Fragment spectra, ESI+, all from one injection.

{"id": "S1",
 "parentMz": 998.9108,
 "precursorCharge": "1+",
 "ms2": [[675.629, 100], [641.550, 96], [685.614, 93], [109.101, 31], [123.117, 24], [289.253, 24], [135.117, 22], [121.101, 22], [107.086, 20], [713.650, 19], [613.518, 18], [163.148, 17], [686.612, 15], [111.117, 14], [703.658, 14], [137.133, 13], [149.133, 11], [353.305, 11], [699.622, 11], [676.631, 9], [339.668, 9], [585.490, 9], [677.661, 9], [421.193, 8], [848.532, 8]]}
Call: [M+NH4]+ of TG 61:4, C64H116O6 (rule-based lipid annotation). Only the total of carbons and double bonds is known. Eluted at 1299 s. CE 30.
Fragment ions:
  107.086 = C8H11+
  109.101 = C8H13+
  111.117 = C8H15+
  121.101 = C9H13+
  123.117 = C9H15+
  135.117 = C10H15+
  137.133 = C10H17+
  163.148 = C12H19+
  353.305 = C22H41O3+
  613.518 = C40H69O4+
  641.550 = C42H73O4+
  675.629 = C44H83O4+
  703.658 = C46H87O4+

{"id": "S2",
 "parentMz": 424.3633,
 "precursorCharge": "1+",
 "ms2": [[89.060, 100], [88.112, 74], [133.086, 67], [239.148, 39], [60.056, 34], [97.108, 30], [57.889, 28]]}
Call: Composition C22H50NO6+; not identified further. Eluted at 1295 s. CE 30.
Fragment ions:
  239.148 = C10H23O6+

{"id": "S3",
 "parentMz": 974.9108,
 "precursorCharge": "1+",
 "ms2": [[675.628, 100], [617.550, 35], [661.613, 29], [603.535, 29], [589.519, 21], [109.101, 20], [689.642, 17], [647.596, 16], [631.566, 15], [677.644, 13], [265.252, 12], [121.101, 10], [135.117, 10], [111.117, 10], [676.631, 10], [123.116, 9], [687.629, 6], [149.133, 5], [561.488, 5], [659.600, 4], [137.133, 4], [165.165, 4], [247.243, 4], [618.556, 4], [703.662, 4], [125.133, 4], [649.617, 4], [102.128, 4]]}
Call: Lipid: TG 59:2 (C62H116O6, [M+NH4]+). Sum composition; the individual chains are not resolved. Eluted at 1303 s. CE 30.
Fragment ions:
  109.101 = C8H13+
  111.117 = C8H15+
  121.101 = C9H13+
  123.116 = C9H15+
  135.117 = C10H15+
  137.133 = C10H17+
  149.133 = C11H17+
  265.252 = C18H33O+
  561.488 = C36H65O4+
  589.519 = C38H69O4+
  603.535 = C39H71O4+
  617.550 = C40H73O4+
  631.566 = C41H75O4+
  647.596 = C42H79O4+
  661.613 = C43H81O4+
  675.628 = C44H83O4+
  677.644 = C44H85O4+
  687.629 = C45H83O4+
  689.642 = C45H85O4+

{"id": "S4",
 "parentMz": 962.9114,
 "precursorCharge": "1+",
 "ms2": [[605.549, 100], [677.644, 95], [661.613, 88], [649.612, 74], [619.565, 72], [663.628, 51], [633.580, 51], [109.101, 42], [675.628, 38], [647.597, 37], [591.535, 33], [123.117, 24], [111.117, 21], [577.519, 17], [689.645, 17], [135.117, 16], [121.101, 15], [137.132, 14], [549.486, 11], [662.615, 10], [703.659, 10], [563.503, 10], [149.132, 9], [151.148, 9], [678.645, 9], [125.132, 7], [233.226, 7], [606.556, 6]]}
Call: [M+NH4]+ of TG 58:1, C61H116O6 (rule-based lipid annotation). Eluted at 1316 s. CE 30.
Fragment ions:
  109.101 = C8H13+
  111.117 = C8H15+
  121.101 = C9H13+
  123.117 = C9H15+
  125.132 = C9H17+
  135.117 = C10H15+
  137.132 = C10H17+
  149.132 = C11H17+
  151.148 = C11H19+
  233.226 = C17H29+
  549.486 = C35H65O4+
  563.503 = C36H67O4+
  577.519 = C37H69O4+
  591.535 = C38H71O4+
  605.549 = C39H73O4+
  619.565 = C40H75O4+
  633.580 = C41H77O4+
  647.597 = C42H79O4+
  649.612 = C42H81O4+
  661.613 = C43H81O4+
  663.628 = C43H83O4+
  675.628 = C44H83O4+
  677.644 = C44H85O4+
  689.645 = C45H85O4+
  703.659 = C46H87O4+

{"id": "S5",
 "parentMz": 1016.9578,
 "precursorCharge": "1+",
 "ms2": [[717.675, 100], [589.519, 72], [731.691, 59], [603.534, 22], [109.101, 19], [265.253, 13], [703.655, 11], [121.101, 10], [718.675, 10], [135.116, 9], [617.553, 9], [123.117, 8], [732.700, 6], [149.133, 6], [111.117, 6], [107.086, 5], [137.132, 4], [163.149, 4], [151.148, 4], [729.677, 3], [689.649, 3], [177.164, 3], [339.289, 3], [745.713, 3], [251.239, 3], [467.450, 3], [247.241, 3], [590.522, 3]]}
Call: [M+NH4]+ of TG 62:2, C65H122O6 (rule-based lipid annotation). Eluted at 1319 s. CE 30.
Fragment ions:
  107.086 = C8H11+
  109.101 = C8H13+
  111.117 = C8H15+
  121.101 = C9H13+
  123.117 = C9H15+
  135.116 = C10H15+
  137.132 = C10H17+
  149.133 = C11H17+
  265.253 = C18H33O+
  589.519 = C38H69O4+
  603.534 = C39H71O4+
  717.675 = C47H89O4+
  731.691 = C48H91O4+

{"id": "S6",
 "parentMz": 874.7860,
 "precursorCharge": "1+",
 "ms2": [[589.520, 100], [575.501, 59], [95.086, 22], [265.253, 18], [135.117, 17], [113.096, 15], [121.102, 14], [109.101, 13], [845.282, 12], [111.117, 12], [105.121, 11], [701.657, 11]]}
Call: Level 3: TG 52:3 | C55H100O6 | [M+NH4]+. Only the total of carbons and double bonds is known. Eluted at 1319 s. CE 30.
Fragment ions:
  95.086 = C7H11+
  109.101 = C8H13+
  111.117 = C8H15+
  113.096 = C7H13O+
  121.102 = C9H13+
  135.117 = C10H15+
  575.501 = C37H67O4+

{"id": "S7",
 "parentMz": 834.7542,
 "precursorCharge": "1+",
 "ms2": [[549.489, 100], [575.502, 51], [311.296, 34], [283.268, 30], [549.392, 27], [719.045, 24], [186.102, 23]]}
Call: Lipid: TG 49:2 (C52H96O6, [M+NH4]+). Only the total of carbons and double bonds is known. Eluted at 1304 s. CE 30.
Fragment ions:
  575.502 = C37H67O4+

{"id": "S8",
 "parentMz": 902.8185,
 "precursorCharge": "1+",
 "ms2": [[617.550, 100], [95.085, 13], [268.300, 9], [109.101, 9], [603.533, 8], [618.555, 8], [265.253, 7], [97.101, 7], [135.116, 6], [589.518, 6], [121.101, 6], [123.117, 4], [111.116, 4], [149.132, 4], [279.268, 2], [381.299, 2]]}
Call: Best ion formula, uncertain: C57H108NO6+. Eluted at 1301 s. CE 30.
Fragment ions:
  95.085 = C7H11+
  97.101 = C7H13+
  109.101 = C8H13+
  111.116 = C8H15+
  121.101 = C9H13+
  123.117 = C9H15+
  135.116 = C10H15+
  265.253 = C18H33O+
  268.300 = C18H38N+
  589.518 = C38H69O4+
  603.533 = C39H71O4+
  617.550 = C40H73O4+

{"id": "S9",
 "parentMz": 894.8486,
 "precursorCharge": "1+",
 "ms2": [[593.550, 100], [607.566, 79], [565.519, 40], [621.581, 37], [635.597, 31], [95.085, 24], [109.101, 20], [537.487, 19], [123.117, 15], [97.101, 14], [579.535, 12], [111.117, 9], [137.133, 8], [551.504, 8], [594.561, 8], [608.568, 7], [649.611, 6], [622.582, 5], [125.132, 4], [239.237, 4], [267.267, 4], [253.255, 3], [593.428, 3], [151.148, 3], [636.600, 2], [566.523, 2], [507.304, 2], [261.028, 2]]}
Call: Level 3: TG 53:0 | C56H108O6 | [M+NH4]+. Eluted at 1296 s. CE 30.
Fragment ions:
  95.085 = C7H11+
  97.101 = C7H13+
  109.101 = C8H13+
  111.117 = C8H15+
  123.117 = C9H15+
  137.133 = C10H17+
  537.487 = C34H65O4+
  551.504 = C35H67O4+
  565.519 = C36H69O4+
  593.550 = C38H73O4+
  607.566 = C39H75O4+
  621.581 = C40H77O4+
  635.597 = C41H79O4+
  649.611 = C42H81O4+

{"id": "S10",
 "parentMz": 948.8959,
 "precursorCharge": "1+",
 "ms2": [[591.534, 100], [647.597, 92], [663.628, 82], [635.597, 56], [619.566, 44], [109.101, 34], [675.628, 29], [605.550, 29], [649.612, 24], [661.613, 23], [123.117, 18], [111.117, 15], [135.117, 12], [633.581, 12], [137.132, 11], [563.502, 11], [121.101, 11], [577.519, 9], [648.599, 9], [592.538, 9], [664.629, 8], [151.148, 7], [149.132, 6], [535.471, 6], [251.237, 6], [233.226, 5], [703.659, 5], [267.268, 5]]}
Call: triacylglycerol; TG 57:1; C60H114O6; [M+NH4]+. Eluted at 1309 s. CE 30.
Fragment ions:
  109.101 = C8H13+
  111.117 = C8H15+
  121.101 = C9H13+
  123.117 = C9H15+
  135.117 = C10H15+
  137.132 = C10H17+
  149.132 = C11H17+
  151.148 = C11H19+
  233.226 = C17H29+
  251.237 = C17H31O+
  267.268 = C18H35O+
  535.471 = C34H63O4+
  563.502 = C36H67O4+
  577.519 = C37H69O4+
  591.534 = C38H71O4+
  605.550 = C39H73O4+
  619.566 = C40H75O4+
  633.581 = C41H77O4+
  635.597 = C41H79O4+
  647.597 = C42H79O4+
  649.612 = C42H81O4+
  661.613 = C43H81O4+
  663.628 = C43H83O4+
  675.628 = C44H83O4+
  703.659 = C46H87O4+

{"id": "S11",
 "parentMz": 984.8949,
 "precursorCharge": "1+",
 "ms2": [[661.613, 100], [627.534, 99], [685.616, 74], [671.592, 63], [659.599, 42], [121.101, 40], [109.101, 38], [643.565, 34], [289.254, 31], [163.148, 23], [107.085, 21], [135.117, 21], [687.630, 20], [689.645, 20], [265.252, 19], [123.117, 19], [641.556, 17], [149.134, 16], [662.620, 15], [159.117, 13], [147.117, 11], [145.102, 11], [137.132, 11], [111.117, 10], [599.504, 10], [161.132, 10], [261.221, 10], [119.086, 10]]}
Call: Lipid: TG 60:4 (C63H114O6, [M+NH4]+). Eluted at 1293 s. CE 30.
Fragment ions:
  107.085 = C8H11+
  109.101 = C8H13+
  111.117 = C8H15+
  119.086 = C9H11+
  121.101 = C9H13+
  123.117 = C9H15+
  135.117 = C10H15+
  137.132 = C10H17+
  145.102 = C11H13+
  147.117 = C11H15+
  159.117 = C12H15+
  161.132 = C12H17+
  163.148 = C12H19+
  261.221 = C18H29O+
  265.252 = C18H33O+
  627.534 = C41H71O4+
  643.565 = C42H75O4+
  661.613 = C43H81O4+

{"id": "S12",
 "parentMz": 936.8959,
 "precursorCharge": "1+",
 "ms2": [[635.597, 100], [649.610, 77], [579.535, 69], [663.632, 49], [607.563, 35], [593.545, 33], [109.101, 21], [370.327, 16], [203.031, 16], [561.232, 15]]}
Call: [M+NH4]+ of TG 56:0, C59H114O6 (rule-based lipid annotation). Only the total of carbons and double bonds is known. Eluted at 1313 s. CE 30.
Fragment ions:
  109.101 = C8H13+
  579.535 = C37H71O4+
  635.597 = C41H79O4+
  649.610 = C42H81O4+

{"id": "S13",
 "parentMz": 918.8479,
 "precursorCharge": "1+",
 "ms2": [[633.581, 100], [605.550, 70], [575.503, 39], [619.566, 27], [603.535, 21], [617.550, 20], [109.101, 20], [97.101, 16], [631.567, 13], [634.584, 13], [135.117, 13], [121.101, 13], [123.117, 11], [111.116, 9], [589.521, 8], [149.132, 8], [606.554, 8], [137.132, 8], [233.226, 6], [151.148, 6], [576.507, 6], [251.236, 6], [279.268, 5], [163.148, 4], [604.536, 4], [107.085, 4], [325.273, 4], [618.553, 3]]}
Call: Level 3: TG 55:2 | C58H108O6 | [M+NH4]+. Sum composition; the individual chains are not resolved. Eluted at 1293 s. CE 30.
Fragment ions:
  97.101 = C7H13+
  109.101 = C8H13+
  111.116 = C8H15+
  121.101 = C9H13+
  123.117 = C9H15+
  135.117 = C10H15+
  137.132 = C10H17+
  149.132 = C11H17+
  151.148 = C11H19+
  233.226 = C17H29+
  251.236 = C17H31O+
  279.268 = C19H35O+
  575.503 = C37H67O4+
  603.535 = C39H71O4+
  605.550 = C39H73O4+
  617.550 = C40H73O4+
  619.566 = C40H75O4+
  633.581 = C41H77O4+

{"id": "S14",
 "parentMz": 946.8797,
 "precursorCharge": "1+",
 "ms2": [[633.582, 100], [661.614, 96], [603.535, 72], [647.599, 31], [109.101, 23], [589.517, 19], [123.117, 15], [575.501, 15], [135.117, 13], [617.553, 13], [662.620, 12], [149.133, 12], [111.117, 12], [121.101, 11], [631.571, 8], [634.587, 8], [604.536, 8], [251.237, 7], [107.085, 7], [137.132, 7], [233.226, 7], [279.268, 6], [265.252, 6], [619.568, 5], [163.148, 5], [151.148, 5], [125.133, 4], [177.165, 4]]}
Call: triacylglycerol; TG 57:2; C60H112O6; [M+NH4]+. Sum composition; the individual chains are not resolved. Eluted at 1303 s. CE 30.
Fragment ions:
  107.085 = C8H11+
  109.101 = C8H13+
  111.117 = C8H15+
  121.101 = C9H13+
  123.117 = C9H15+
  125.133 = C9H17+
  135.117 = C10H15+
  137.132 = C10H17+
  149.133 = C11H17+
  151.148 = C11H19+
  163.148 = C12H19+
  233.226 = C17H29+
  251.237 = C17H31O+
  265.252 = C18H33O+
  279.268 = C19H35O+
  575.501 = C37H67O4+
  589.517 = C38H69O4+
  603.535 = C39H71O4+
  633.582 = C41H77O4+
  661.614 = C43H81O4+

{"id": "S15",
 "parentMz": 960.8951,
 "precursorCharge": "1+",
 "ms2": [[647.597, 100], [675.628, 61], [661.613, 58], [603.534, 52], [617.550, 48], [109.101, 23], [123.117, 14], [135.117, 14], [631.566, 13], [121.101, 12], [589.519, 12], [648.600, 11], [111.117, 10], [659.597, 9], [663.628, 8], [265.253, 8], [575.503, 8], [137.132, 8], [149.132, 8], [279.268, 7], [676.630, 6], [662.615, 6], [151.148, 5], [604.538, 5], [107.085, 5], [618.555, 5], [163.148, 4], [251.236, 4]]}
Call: Level 3: TG 58:2 | C61H114O6 | [M+NH4]+. Sum composition; the individual chains are not resolved. Eluted at 1303 s. CE 30.
Fragment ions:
  107.085 = C8H11+
  109.101 = C8H13+
  111.117 = C8H15+
  121.101 = C9H13+
  123.117 = C9H15+
  135.117 = C10H15+
  137.132 = C10H17+
  149.132 = C11H17+
  151.148 = C11H19+
  265.253 = C18H33O+
  279.268 = C19H35O+
  575.503 = C37H67O4+
  589.519 = C38H69O4+
  603.534 = C39H71O4+
  617.550 = C40H73O4+
  631.566 = C41H75O4+
  647.597 = C42H79O4+
  659.597 = C43H79O4+
  661.613 = C43H81O4+
  663.628 = C43H83O4+
  675.628 = C44H83O4+

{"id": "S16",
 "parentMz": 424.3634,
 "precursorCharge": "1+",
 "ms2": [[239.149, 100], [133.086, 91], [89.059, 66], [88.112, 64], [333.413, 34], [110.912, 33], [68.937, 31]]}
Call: Composition C22H50NO6+; not identified further. Eluted at 1322 s. CE 30.
Fragment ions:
  239.149 = C10H23O6+

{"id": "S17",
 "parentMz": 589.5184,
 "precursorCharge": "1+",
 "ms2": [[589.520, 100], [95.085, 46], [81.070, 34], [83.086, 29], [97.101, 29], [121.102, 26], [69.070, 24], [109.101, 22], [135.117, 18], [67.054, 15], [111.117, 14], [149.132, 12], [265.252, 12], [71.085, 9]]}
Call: Composition C38H69O4+; not identified further. Eluted at 1292 s. CE 30.
Fragment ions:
  67.054 = C5H7+
  69.070 = C5H9+
  71.085 = C5H11+
  81.070 = C6H9+
  83.086 = C6H11+
  95.085 = C7H11+
  97.101 = C7H13+
  109.101 = C8H13+
  111.117 = C8H15+
  121.102 = C9H13+
  135.117 = C10H15+
  149.132 = C11H17+
  265.252 = C18H33O+
  589.520 = C38H69O4+ precursor

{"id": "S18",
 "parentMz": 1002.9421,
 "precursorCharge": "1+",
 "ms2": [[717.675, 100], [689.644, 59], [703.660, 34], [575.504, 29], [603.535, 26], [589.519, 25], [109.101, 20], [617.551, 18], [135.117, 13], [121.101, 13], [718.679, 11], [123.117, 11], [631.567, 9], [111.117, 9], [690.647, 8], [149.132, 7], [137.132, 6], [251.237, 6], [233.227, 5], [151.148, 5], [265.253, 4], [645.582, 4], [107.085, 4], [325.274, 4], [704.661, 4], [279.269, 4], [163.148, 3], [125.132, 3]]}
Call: Lipid: TG 61:2 (C64H120O6, [M+NH4]+). Sum composition; the individual chains are not resolved. Eluted at 1320 s. CE 30.
Fragment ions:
  109.101 = C8H13+
  111.117 = C8H15+
  121.101 = C9H13+
  123.117 = C9H15+
  135.117 = C10H15+
  137.132 = C10H17+
  149.132 = C11H17+
  151.148 = C11H19+
  233.227 = C17H29+
  251.237 = C17H31O+
  265.253 = C18H33O+
  575.504 = C37H67O4+
  589.519 = C38H69O4+
  603.535 = C39H71O4+
  617.551 = C40H73O4+
  631.567 = C41H75O4+
  645.582 = C42H77O4+
  689.644 = C45H85O4+
  703.660 = C46H87O4+
  717.675 = C47H89O4+

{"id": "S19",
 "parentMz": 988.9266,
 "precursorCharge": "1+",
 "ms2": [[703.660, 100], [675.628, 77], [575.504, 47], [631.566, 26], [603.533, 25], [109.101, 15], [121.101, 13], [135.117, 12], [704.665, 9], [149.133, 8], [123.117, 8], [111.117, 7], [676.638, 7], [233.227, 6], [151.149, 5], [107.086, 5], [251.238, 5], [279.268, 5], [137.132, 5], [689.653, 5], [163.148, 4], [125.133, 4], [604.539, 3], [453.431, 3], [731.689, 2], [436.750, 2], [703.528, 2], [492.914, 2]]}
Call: triacylglycerol; TG 60:2; C63H118O6; [M+NH4]+. Only the total of carbons and double bonds is known. Eluted at 1317 s. CE 30.
Fragment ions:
  107.086 = C8H11+
  109.101 = C8H13+
  111.117 = C8H15+
  121.101 = C9H13+
  123.117 = C9H15+
  135.117 = C10H15+
  137.132 = C10H17+
  149.133 = C11H17+
  151.149 = C11H19+
  233.227 = C17H29+
  279.268 = C19H35O+
  575.504 = C37H67O4+
  603.533 = C39H71O4+
  631.566 = C41H75O4+
  675.628 = C44H83O4+
  703.660 = C46H87O4+

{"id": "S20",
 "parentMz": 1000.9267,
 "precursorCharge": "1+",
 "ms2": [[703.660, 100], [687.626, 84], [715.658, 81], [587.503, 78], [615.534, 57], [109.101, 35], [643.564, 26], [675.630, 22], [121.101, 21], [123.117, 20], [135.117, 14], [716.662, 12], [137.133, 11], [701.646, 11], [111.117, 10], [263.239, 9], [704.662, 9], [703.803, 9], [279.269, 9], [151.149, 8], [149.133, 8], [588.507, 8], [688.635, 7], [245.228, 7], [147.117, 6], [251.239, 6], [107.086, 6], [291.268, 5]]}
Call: [M+NH4]+ of TG 61:3, C64H118O6 (rule-based lipid annotation). Only the total of carbons and double bonds is known. Eluted at 1308 s. CE 30.
Fragment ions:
  107.086 = C8H11+
  109.101 = C8H13+
  111.117 = C8H15+
  121.101 = C9H13+
  123.117 = C9H15+
  135.117 = C10H15+
  137.133 = C10H17+
  147.117 = C11H15+
  149.133 = C11H17+
  291.268 = C20H35O+
  587.503 = C38H67O4+
  615.534 = C40H71O4+
  643.564 = C42H75O4+
  687.626 = C45H83O4+
  703.660 = C46H87O4+
  703.803 = C50H103+
  715.658 = C47H87O4+

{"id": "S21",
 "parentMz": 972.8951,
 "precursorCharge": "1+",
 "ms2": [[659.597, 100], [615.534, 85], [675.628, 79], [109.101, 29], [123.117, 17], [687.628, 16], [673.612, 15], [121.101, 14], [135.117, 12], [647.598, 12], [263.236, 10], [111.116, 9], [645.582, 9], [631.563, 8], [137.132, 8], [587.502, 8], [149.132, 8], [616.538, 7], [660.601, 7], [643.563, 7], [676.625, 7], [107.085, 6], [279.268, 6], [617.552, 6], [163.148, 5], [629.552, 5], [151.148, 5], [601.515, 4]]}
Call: triacylglycerol; TG 59:3; C62H114O6; [M+NH4]+. Eluted at 1297 s. CE 30.
Fragment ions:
  107.085 = C8H11+
  109.101 = C8H13+
  111.116 = C8H15+
  121.101 = C9H13+
  123.117 = C9H15+
  135.117 = C10H15+
  137.132 = C10H17+
  149.132 = C11H17+
  151.148 = C11H19+
  163.148 = C12H19+
  263.236 = C18H31O+
  279.268 = C19H35O+
  587.502 = C38H67O4+
  615.534 = C40H71O4+
  631.563 = C41H75O4+
  645.582 = C42H77O4+
  647.598 = C42H79O4+
  659.597 = C43H79O4+
  673.612 = C44H81O4+
  675.628 = C44H83O4+
  687.628 = C45H83O4+

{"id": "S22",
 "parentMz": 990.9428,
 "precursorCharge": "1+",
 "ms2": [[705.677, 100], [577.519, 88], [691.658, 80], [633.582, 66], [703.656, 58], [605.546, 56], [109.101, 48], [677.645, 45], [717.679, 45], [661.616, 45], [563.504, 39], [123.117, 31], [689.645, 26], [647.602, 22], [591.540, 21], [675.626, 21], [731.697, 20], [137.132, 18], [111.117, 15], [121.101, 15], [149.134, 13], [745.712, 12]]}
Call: Level 3: TG 60:1 | C63H120O6 | [M+NH4]+. Only the total of carbons and double bonds is known. Eluted at 1323 s. CE 30.
Fragment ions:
  109.101 = C8H13+
  111.117 = C8H15+
  121.101 = C9H13+
  123.117 = C9H15+
  137.132 = C10H17+
  563.504 = C36H67O4+
  577.519 = C37H69O4+
  633.582 = C41H77O4+
  675.626 = C44H83O4+
  677.645 = C44H85O4+
  689.645 = C45H85O4+
  691.658 = C45H87O4+

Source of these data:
Mass spectrometer: Thermo Orbitrap ID-X Tribrid
Study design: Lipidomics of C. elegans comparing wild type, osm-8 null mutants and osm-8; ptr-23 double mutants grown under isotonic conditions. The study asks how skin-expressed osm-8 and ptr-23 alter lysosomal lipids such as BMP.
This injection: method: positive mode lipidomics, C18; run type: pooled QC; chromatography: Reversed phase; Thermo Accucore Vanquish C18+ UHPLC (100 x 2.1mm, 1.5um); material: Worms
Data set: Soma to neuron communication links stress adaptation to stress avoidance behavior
